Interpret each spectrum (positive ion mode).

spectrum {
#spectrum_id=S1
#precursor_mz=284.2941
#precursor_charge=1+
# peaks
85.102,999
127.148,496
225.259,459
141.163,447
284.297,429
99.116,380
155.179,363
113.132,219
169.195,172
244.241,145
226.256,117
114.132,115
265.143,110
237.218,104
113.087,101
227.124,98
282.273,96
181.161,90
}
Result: The ion is C18H38NO+. Confidence 0.99. RT = 8.0 min.
Peak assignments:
85.102 C6H13+ loss of C12H25NO
99.116 C7H15+ loss of C11H23NO
113.132 C8H17+ loss of C10H21NO
127.148 C9H19+ loss of C9H19NO
141.163 C10H21+ loss of C8H17NO
155.179 C11H23+ loss of C7H15NO
169.195 C12H25+ loss of C6H13NO
225.259 C16H33+ loss of C2H5NO
284.297 C18H38NO+ (precursor)

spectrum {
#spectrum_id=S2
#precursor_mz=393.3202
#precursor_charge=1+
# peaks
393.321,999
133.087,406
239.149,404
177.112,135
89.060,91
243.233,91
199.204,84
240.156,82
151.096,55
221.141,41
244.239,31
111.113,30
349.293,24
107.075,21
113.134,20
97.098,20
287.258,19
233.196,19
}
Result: Likely formula C21H44O6 ([M+H]+, ion C21H45O6+). Class: Organooxygen compounds. Confidence 0.93. RT = 5.5 min.
Candidates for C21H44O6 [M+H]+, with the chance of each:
2-[2-[2-[2-(2-undecoxyethoxy)ethoxy]ethoxy]ethoxy]ethanol, CCCCCCCCCCCOCCOCCOCCOCCOCCO 18%
CCCCCCCCCC(C)OCCOCCOCCOCCOCCO 12%
none of these 70%
Peak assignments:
151.096 C6H15O4+
199.204 C13H27O+ loss of C8H18O5
239.149 C10H23O6+ loss of C11H22
243.233 C15H31O2+ loss of C6H14O4
287.258 C17H35O3+ loss of C4H10O3
349.293 C19H41O5+ loss of C2H4O
393.321 C21H45O6+ (precursor)

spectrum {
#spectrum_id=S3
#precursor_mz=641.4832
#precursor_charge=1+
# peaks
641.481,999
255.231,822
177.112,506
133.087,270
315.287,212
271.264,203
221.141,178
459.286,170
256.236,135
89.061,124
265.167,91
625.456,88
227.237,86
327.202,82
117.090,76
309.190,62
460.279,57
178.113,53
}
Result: Likely formula C33H68O11 ([M+H]+, ion C33H69O11+). Class: Organooxygen compounds. Confidence 0.95. RT = 6.9 min.
Candidates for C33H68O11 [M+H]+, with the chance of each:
C13-Alcohol-10-ethoxylate, CCCCCCCCCCCCCOCCOCCOCCOCCOCCOCCOCCOCCOCCOCCO 24%
CC(C)CCCCCCCCCCOCCOCCOCCOCCOCCOCCOCCOCCOCCOCCO 6%
none of these 70%
Peak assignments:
89.061 C4H9O2+
117.090 C6H13O2+
177.112 C8H17O4+
227.237 C15H31O+
255.231 C16H31O2+
271.264 C17H35O2+
309.190 C14H29O7+
315.287 C19H39O3+
327.202 C14H31O8+
625.456 C32H65O11+ loss of CH4
641.481 C33H69O11+ (precursor)

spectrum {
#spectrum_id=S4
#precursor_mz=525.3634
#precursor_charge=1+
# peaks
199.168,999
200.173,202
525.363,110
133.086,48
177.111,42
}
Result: The ion is C26H53O10+. Class: Fatty Acyls. Confidence 0.99. RT = 5.7 min.
Peak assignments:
133.086 C6H13O3+
177.111 C8H17O4+
199.168 C12H23O2+
525.363 C26H53O10+ (precursor)

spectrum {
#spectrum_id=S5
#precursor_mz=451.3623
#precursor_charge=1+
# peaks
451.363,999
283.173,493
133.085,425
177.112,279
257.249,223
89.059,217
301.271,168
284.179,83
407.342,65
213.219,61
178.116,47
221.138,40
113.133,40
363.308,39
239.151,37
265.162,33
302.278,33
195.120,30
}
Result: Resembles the [M+H]+ spectrum of Laureth-5 (CCCCCCCCCCCCOCCOCCOCCOCCOCCO, m/z 407.3367); the precursor differs by +C2H4O. Formula C24H50O7, [M+H]+. The formula is firmer than the structure. RT = 6.6 min.
Peak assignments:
113.133 C8H17+
213.219 C14H29O+
283.173 C12H27O7+ loss of C12H24
451.363 C24H51O7+ (precursor)

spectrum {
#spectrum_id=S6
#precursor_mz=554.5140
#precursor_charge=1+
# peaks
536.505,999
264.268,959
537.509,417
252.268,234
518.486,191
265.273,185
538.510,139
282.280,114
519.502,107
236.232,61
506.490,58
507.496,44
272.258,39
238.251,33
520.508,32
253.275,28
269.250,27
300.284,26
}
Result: Level 3: C34H67NO4 | [M+H]+ | Cer 34:1;O3 or isomer. Belongs to ceramide. RT = 9.5 min.
Peak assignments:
252.268 C17H34N+
272.258 C16H34NO2+
282.280 C18H36NO+
506.490 C33H64NO2+ loss of CH4O2
536.505 C34H66NO3+ loss of H2O

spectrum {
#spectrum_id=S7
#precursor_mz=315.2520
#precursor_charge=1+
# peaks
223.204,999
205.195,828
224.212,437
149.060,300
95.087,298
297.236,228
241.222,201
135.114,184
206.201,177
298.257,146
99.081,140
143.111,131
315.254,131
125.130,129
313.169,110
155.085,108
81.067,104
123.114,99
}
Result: The ion is C18H35O4+. May be an in-source fragment. Confidence 0.97. RT = 6.5 min.
Peak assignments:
99.081 C6H11O+
205.195 C15H25+ loss of C3H10O4
223.204 C15H27O+ loss of C3H8O3
315.254 C18H35O4+ (precursor)

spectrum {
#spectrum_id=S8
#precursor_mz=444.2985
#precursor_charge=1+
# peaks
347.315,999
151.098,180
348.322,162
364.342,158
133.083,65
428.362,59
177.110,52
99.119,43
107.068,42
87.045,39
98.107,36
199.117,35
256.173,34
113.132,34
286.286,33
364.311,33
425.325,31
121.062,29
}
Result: Likely formula C20H42O7S ([M+NH4]+, ion C20H46NO7S+). Confidence 0.93. RT = 6.5 min.
Candidates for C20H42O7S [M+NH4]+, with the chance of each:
2-[2-(2-tetradecoxyethoxy)ethoxy]ethyl hydrogen sulfate, CCCCCCCCCCCCCCOCCOCCOCCOS(=O)(=O)O 50%
none of these 50%
Peak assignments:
347.315 C20H43O4+ loss of H3NO3S

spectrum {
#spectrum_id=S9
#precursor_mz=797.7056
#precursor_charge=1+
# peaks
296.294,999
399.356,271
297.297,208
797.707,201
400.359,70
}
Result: The ion is C46H93N4O6+. Class: Carboxylic acids and derivatives. Confidence 0.93. RT = 5.8 min.
Candidates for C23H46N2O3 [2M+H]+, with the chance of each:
pendecamaine, CCCCCCCCCCCCCCCC(=O)NCCC[N+](C)(C)CC(=O)[O-] 30%
none of these 70%
Peak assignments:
296.294 C19H38NO+
399.356 C23H47N2O3+
797.707 C46H93N4O6+ (precursor)

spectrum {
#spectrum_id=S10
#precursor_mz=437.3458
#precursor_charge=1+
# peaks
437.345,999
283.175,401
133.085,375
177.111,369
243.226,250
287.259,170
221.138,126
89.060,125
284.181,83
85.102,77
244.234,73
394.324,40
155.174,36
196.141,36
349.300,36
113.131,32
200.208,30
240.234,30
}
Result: Likely formula C23H48O7 ([M+H]+, ion C23H49O7+). Confidence 0.91. RT = 5.6 min.
Candidates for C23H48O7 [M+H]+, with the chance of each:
CCCCCCCCCCCOCCOCCOCCOCCOCCOCCO 40%
none of these 60%
Peak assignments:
85.102 C6H13+
89.060 C4H9O2+
133.085 C6H13O3+
177.111 C8H17O4+
221.138 C10H21O5+
283.175 C12H27O7+ loss of C11H22
287.259 C17H35O3+ loss of C6H14O4
437.345 C23H49O7+ (precursor)

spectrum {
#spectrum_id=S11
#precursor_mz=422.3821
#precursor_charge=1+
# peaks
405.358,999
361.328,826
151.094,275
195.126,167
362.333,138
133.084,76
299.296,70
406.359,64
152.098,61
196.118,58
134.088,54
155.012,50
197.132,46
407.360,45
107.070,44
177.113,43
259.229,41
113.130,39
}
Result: Likely formula C23H48O5 ([M+NH4]+, ion C23H52NO5+). Confidence 0.95. RT = 7.7 min.
Candidates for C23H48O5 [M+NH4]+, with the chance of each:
2-[2-[2-(2-pentadecoxyethoxy)ethoxy]ethoxy]ethanol, CCCCCCCCCCCCCCCOCCOCCOCCOCCO 35%
none of these 65%
Peak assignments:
107.070 C4H11O3+
196.118 C7H18NO5+
361.328 C21H45O4+ loss of C2H7NO
405.358 C23H49O5+ loss of NH3

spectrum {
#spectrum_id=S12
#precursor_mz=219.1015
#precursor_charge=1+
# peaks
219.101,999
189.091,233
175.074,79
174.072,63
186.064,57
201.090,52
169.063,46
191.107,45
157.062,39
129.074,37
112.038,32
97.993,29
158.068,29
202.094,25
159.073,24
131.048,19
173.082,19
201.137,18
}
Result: The ion is C13H15O3+. Confidence 0.98. RT = 2.7 min.
Candidates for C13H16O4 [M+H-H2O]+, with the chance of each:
CC(=O)c1ccc2c(c1)C(O)C(C(C)(C)O)O2 29%
none of these 71%
Peak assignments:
131.048 C9H7O+ loss of C4H8O2
175.074 C11H11O2+ loss of C2H4O
189.091 C12H13O2+ loss of CH2O
191.107 C12H15O2+ loss of CO
201.090 C13H13O2+ loss of H2O
219.101 C13H15O3+ (precursor)

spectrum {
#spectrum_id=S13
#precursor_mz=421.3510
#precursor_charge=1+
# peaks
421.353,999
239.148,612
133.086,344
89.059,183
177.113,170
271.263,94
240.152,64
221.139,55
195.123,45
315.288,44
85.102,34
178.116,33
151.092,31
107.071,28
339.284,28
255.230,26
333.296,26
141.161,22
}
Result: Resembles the [M+H]+ spectrum of Laureth-5 (CCCCCCCCCCCCOCCOCCOCCOCCOCCO, m/z 407.3367); the precursor differs by +CH2. Ion C23H49O6+, neutral C23H48O6. The formula is firmer than the structure. RT = 7.0 min.
Peak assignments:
85.102 C6H13+
195.123 C8H19O5+
239.148 C10H23O6+ loss of C13H26
421.353 C23H49O6+ (precursor)

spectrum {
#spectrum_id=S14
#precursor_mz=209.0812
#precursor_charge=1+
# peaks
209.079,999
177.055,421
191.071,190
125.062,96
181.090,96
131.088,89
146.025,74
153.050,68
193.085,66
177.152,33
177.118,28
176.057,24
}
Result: Likely formula C11H12O4 ([M+H]+, ion C11H13O4+). Confidence 0.95. RT = 3.0 min.
Candidates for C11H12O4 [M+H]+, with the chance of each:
Sinapaldehyde, COc1cc(C=CC=O)cc(OC)c1O 34%
Methyl ferulate, COC(=O)C=Cc1ccc(O)c(OC)c1 5%
none of these 61%
Peak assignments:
177.055 C10H9O3+ loss of CH4O
191.071 C11H11O3+ loss of H2O
209.079 C11H13O4+ (precursor)

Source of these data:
Organism: Homo sapiens
Mass spectrometer: maXis
Study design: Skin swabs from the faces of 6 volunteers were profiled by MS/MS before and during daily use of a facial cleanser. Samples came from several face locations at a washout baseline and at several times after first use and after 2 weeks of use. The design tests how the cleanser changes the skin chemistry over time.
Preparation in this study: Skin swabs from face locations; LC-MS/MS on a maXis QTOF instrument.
Sample metadata: time: day 1, 24 hours after first use; treatment: Colgate facial cleanser; material: facial skin swab
Data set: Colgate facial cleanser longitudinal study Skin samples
